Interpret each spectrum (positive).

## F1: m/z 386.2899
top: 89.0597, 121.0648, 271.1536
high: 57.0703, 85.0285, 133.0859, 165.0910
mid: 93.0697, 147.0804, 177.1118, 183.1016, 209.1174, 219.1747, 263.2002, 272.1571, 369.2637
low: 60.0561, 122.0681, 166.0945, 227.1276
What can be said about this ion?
Ion formula C21H40NO5+; adduct and structure open. tR 371 s.
Peak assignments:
57.0703 C4H9+
85.0285 C4H5O2+
93.0697 C7H9+
121.0648 C8H9O+
147.0804 C10H11O+
165.0910 C10H13O2+
183.1016 C10H15O3+
209.1174 C12H17O3+
271.1536 C14H23O5+
369.2637 C21H37O5+ loss of NH3

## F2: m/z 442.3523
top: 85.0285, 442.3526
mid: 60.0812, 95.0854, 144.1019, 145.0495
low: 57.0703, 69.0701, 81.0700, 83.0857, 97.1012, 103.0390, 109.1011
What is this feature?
[M+H]+ of CAR 18:1;O, C25H47NO5 (rule-based lipid annotation). tR 363 s.
Peak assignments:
60.0812 C3H10N+
85.0285 C4H5O2+
95.0854 C7H11+
144.1019 C7H14NO2+
145.0495 C6H9O4+
442.3526 C25H48NO5+ precursor

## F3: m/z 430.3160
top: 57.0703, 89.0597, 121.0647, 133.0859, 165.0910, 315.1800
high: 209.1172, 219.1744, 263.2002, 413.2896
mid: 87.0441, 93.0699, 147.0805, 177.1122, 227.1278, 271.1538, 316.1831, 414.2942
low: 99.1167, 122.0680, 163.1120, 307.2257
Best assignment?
Ion C23H44NO6+, likely [M+NH4]+ of C23H40O6; structure open. tR 370 s.
Peak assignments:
57.0703 C4H9+
87.0441 C4H7O2+
93.0699 C7H9+
121.0647 C8H9O+
147.0805 C10H11O+
165.0910 C10H13O2+
209.1172 C12H17O3+
219.1744 C15H23O+
227.1278 C12H19O4+
271.1538 C14H23O5+
315.1800 C16H27O6+
413.2896 C23H41O6+ loss of NH3

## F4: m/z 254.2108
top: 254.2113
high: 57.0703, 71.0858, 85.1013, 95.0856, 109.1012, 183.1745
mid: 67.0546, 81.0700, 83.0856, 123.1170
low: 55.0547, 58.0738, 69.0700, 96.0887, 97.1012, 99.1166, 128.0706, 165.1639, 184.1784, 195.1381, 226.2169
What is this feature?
Ion formula C15H28NO2+; adduct and structure open. tR 365 s.
Peak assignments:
57.0703 C4H9+
67.0546 C5H7+
71.0858 C5H11+
81.0700 C6H9+
83.0856 C6H11+
85.1013 C6H13+
95.0856 C7H11+
97.1012 C7H13+
109.1012 C8H13+
123.1170 C9H15+
165.1639 C12H21+ loss of C3H7NO2
183.1745 C12H23O+ loss of C3H5NO
226.2169 C14H28NO+ loss of CO
254.2113 C15H28NO2+ precursor

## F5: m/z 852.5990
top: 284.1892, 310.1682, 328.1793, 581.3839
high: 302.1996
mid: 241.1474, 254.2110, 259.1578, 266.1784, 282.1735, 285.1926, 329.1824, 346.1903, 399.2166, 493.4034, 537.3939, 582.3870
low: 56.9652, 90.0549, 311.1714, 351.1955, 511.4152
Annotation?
Unknown. tR 365 s.

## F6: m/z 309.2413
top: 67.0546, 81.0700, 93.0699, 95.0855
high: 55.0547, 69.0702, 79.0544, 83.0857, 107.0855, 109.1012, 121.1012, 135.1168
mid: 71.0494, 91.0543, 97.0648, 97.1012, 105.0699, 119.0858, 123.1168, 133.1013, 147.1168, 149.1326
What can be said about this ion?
Ion formula C19H33O3+; adduct and structure open. tR 371 s.
Possible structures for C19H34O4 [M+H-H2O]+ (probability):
Avocadyne Acetate, C#CCCCCCCCCCCCC(O)CC(O)COC(C)=O (11%)
other (89%)
Peak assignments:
55.0547 C4H7+
67.0546 C5H7+
69.0702 C5H9+
71.0494 C4H7O+
79.0544 C6H7+
81.0700 C6H9+
83.0857 C6H11+
91.0543 C7H7+
93.0699 C7H9+
95.0855 C7H11+
97.0648 C6H9O+
97.1012 C7H13+
105.0699 C8H9+
107.0855 C8H11+
109.1012 C8H13+
119.0858 C9H11+
121.1012 C9H13+
123.1168 C9H15+
133.1013 C10H13+
135.1168 C10H15+
147.1168 C11H15+
149.1326 C11H17+

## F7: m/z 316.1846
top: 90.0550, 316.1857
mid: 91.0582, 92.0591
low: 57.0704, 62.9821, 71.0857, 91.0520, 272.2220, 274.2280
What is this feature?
No annotation. tR 364 s.

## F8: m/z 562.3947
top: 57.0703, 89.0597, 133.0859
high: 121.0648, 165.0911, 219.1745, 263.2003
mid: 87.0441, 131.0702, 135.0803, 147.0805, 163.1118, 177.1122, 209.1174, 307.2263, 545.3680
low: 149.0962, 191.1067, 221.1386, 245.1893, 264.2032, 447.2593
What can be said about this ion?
Ion C29H56NO9+, likely [M+NH4]+ of C29H52O9; structure open. Class: Benzene and substituted derivatives. tR 370 s.
Peak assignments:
57.0703 C4H9+
87.0441 C4H7O2+
89.0597 C4H9O2+
121.0648 C8H9O+
131.0702 C6H11O3+
133.0859 C6H13O3+
135.0803 C9H11O+
147.0805 C10H11O+
163.1118 C11H15O+
165.0911 C10H13O2+
177.1122 C8H17O4+
209.1174 C12H17O3+
219.1745 C15H23O+
263.2003 C17H27O2+
307.2263 C19H31O3+
545.3680 C29H53O9+ loss of NH3

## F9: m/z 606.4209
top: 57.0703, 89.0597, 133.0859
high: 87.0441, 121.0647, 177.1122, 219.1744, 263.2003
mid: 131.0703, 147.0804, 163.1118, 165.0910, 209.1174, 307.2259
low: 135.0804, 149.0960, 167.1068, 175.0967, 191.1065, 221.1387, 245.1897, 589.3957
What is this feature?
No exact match. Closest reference: Nonoxynol-9, CCCCCCCCCc1ccc(OCCOCCOCCOCCOCCOCCOCCOCCOCCO)cc1 ([M+NH4]+ 634.4525), shifted by -28.0313 (-C2H4). Formula C31H56O10, [M+NH4]+. The link is tentative. tR 370 s.
Peak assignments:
57.0703 C4H9+
87.0441 C4H7O2+
89.0597 C4H9O2+
121.0647 C8H9O+
131.0703 C6H11O3+
133.0859 C6H13O3+
135.0804 C9H11O+
147.0804 C10H11O+
149.0960 C10H13O+
163.1118 C11H15O+
165.0910 C10H13O2+
175.0967 C8H15O4+
177.1122 C8H17O4+
191.1065 C12H15O2+
209.1174 C12H17O3+
219.1744 C15H23O+
221.1387 C10H21O5+
245.1897 C17H25O+
263.2003 C17H27O2+
307.2259 C19H31O3+
589.3957 C31H57O10+ loss of NH3

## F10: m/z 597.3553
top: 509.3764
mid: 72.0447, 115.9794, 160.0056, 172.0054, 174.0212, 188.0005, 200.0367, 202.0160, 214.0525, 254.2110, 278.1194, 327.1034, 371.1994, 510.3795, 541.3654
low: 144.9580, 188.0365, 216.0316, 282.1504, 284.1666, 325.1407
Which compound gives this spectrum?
No confident match or formula. tR 367 s.

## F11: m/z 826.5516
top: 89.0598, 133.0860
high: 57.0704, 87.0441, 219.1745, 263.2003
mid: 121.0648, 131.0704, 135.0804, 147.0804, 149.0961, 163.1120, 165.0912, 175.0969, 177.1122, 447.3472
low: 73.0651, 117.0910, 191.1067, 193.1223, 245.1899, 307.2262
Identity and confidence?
Ion C41H80NO15+, likely [M+NH4]+ of C41H76O15; structure open. tR 369 s.
Peak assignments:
57.0704 C4H9+
87.0441 C4H7O2+
89.0598 C4H9O2+
121.0648 C8H9O+
131.0704 C6H11O3+
133.0860 C6H13O3+
135.0804 C9H11O+
147.0804 C10H11O+
149.0961 C10H13O+
163.1120 C11H15O+
165.0912 C10H13O2+
175.0969 C8H15O4+
177.1122 C8H17O4+
219.1745 C15H23O+
263.2003 C17H27O2+
447.3472 C28H47O4+

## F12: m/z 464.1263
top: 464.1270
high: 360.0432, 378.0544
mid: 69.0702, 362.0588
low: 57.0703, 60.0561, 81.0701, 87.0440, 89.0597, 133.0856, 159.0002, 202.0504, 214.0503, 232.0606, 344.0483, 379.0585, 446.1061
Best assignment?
Ion C23H24ClFNO6+, likely [M+H]+ of C23H23ClFNO6; structure open. Class: Quinolines and derivatives. tR 373 s.
Possible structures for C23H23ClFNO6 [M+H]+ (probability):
COc1cc2c(cc1Cc1ccc(O)c(Cl)c1F)c(=O)c(C(=O)O)cn2C(CO)C(C)C (43%)
COc1cc2c(cc1C(O)c1cccc(Cl)c1F)c(=O)c(C(=O)O)cn2C(CO)C(C)C (13%)
COc1cc(Cc2cccc(Cl)c2F)c2c(c1)N(C(CO)C(C)C)C(=O)C(C(=O)O)C2=O (8%)
COc1cc2c(cc1Cc1cccc(Cl)c1F)C(=O)C(C(=O)O)=C[N+]2([O-])C(CO)C(C)C (5%)
COc1cc2c(cc1Cc1c(O)ccc(Cl)c1F)c(=O)c(C(=O)O)cn2C(CO)C(C)C (3%)
other (28%)
Peak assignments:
57.0703 C4H9+
69.0702 C5H9+
360.0432 C18H12ClFNO4+
378.0544 C18H14ClFNO5+ loss of C5H10O
464.1270 C23H24ClFNO6+ precursor

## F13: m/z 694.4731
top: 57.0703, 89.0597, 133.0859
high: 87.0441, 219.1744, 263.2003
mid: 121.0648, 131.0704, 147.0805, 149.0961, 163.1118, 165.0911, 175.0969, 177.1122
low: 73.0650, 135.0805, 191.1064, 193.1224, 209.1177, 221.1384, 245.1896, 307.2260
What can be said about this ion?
Ion C35H68NO12+, likely [M+NH4]+ of C35H64O12; structure open. tR 369 s.
Peak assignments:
57.0703 C4H9+
87.0441 C4H7O2+
89.0597 C4H9O2+
121.0648 C8H9O+
131.0704 C6H11O3+
133.0859 C6H13O3+
147.0805 C10H11O+
149.0961 C10H13O+
163.1118 C11H15O+
165.0911 C10H13O2+
175.0969 C8H15O4+
177.1122 C8H17O4+
219.1744 C15H23O+
263.2003 C17H27O2+

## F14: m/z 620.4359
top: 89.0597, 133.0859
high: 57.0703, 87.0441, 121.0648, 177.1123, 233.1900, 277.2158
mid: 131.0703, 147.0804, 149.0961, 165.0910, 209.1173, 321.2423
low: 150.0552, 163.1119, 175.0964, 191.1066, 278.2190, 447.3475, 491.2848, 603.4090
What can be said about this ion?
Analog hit: Nonoxynol-9 | CCCCCCCCCc1ccc(OCCOCCOCCOCCOCCOCCOCCOCCOCCO)cc1 | [M+NH4]+ | delta -14.0157 | -CH2. So [M+NH4]+ of C32H58O10. Most simply one CH2 fewer (demethylated form or lower homolog), position undetermined. tR 358 s.
Peak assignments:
57.0703 C4H9+
87.0441 C4H7O2+
89.0597 C4H9O2+
121.0648 C8H9O+
131.0703 C6H11O3+
133.0859 C6H13O3+
147.0804 C10H11O+
149.0961 C10H13O+
163.1119 C11H15O+
165.0910 C10H13O2+
175.0964 C8H15O4+
177.1123 C8H17O4+
191.1066 C12H15O2+
209.1173 C12H17O3+
233.1900 C16H25O+
277.2158 C18H29O2+
321.2423 C20H33O3+
491.2848 C24H43O10+
603.4090 C32H59O10+ loss of NH3

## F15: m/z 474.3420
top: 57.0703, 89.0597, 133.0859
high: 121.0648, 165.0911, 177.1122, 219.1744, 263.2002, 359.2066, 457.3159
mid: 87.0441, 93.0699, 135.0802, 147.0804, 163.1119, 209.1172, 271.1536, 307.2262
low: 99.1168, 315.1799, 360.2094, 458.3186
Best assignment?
Ion C25H48NO7+, likely [M+NH4]+ of C25H44O7; structure open. Class: Benzene and substituted derivatives. tR 370 s.
Peak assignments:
57.0703 C4H9+
87.0441 C4H7O2+
93.0699 C7H9+
121.0648 C8H9O+
135.0802 C9H11O+
147.0804 C10H11O+
163.1119 C11H15O+
165.0911 C10H13O2+
209.1172 C12H17O3+
219.1744 C15H23O+
271.1536 C14H23O5+
359.2066 C18H31O7+
457.3159 C25H45O7+ loss of NH3

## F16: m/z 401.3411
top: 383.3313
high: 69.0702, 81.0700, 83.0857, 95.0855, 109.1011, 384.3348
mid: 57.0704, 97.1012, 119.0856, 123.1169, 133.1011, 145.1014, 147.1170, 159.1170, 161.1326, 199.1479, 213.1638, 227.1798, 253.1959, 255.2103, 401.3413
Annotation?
Ion formula C27H45O2+; adduct and structure open. Class: Steroids and steroid derivatives. tR 360 s.
Peak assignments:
57.0704 C4H9+
69.0702 C5H9+
81.0700 C6H9+
83.0857 C6H11+
95.0855 C7H11+
97.1012 C7H13+
109.1011 C8H13+
119.0856 C9H11+
123.1169 C9H15+
133.1011 C10H13+
145.1014 C11H13+
147.1170 C11H15+
159.1170 C12H15+
161.1326 C12H17+
199.1479 C15H19+
213.1638 C16H21+
227.1798 C17H23+
255.2103 C19H27+
383.3313 C27H43O+ loss of H2O
401.3413 C27H45O2+ precursor

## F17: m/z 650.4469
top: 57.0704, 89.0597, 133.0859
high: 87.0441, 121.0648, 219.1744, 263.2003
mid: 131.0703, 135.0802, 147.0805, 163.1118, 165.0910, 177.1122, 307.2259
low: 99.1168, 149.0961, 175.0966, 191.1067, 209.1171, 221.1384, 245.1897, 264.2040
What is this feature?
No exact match. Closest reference: Nonoxynol-9, CCCCCCCCCc1ccc(OCCOCCOCCOCCOCCOCCOCCOCCOCCO)cc1 ([M+NH4]+ 634.4525), shifted by +15.9949 (+O). So [M+NH4]+ of C33H60O11. Likely change: an extra oxygen (hydroxylated or oxidized form). The formula is firmer than the structure. tR 369 s.
Peak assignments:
57.0704 C4H9+
87.0441 C4H7O2+
89.0597 C4H9O2+
121.0648 C8H9O+
131.0703 C6H11O3+
133.0859 C6H13O3+
135.0802 C9H11O+
147.0805 C10H11O+
149.0961 C10H13O+
163.1118 C11H15O+
165.0910 C10H13O2+
175.0966 C8H15O4+
177.1122 C8H17O4+
191.1067 C12H15O2+
209.1171 C12H17O3+
221.1384 C10H21O5+
263.2003 C17H27O2+
307.2259 C19H31O3+

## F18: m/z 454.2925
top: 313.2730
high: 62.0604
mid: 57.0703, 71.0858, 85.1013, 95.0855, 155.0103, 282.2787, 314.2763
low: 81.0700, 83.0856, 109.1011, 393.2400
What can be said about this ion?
Lipid: LPE 16:0 (C21H44NO7P, [M+H]+). tR 370 s.
Peak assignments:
57.0703 C4H9+
62.0604 C2H8NO+
71.0858 C5H11+
85.1013 C6H13+
95.0855 C7H11+
155.0103 C3H8O5P+
282.2787 C18H36NO+
313.2730 C19H37O3+

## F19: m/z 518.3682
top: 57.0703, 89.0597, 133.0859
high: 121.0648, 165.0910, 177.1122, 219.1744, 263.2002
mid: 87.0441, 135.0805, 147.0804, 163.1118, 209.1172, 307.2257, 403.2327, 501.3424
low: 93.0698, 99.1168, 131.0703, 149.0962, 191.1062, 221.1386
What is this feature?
Ion C27H52NO8+, likely [M+NH4]+ of C27H48O8; structure open. Class: Benzene and substituted derivatives. tR 370 s.
Peak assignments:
57.0703 C4H9+
87.0441 C4H7O2+
121.0648 C8H9O+
135.0805 C9H11O+
147.0804 C10H11O+
163.1118 C11H15O+
165.0910 C10H13O2+
209.1172 C12H17O3+
219.1744 C15H23O+
263.2002 C17H27O2+
403.2327 C20H35O8+
501.3424 C27H49O8+ loss of NH3

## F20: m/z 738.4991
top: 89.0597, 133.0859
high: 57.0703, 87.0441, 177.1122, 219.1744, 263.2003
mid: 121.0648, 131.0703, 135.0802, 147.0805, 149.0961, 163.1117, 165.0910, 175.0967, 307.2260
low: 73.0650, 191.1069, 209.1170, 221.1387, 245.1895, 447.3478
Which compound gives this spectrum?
Ion C37H72NO13+, likely [M+NH4]+ of C37H68O13; structure open. tR 369 s.
Peak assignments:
57.0703 C4H9+
87.0441 C4H7O2+
89.0597 C4H9O2+
121.0648 C8H9O+
131.0703 C6H11O3+
133.0859 C6H13O3+
135.0802 C9H11O+
147.0805 C10H11O+
149.0961 C10H13O+
163.1117 C11H15O+
165.0910 C10H13O2+
175.0967 C8H15O4+
177.1122 C8H17O4+
219.1744 C15H23O+
263.2003 C17H27O2+
307.2260 C19H31O3+

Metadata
Sample origin: Homo sapiens
Acquired on: Q Exactive
Preparation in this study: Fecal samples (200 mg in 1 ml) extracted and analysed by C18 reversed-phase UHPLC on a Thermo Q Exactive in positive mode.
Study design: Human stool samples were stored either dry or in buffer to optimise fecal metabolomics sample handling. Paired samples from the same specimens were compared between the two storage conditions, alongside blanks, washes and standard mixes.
Run details: treatment: stored in buffer; method: C18 RP UHPLC positive, Q Exactive; material: stool
Data set: Neurogerm Core buffer-stored samples.
Tags: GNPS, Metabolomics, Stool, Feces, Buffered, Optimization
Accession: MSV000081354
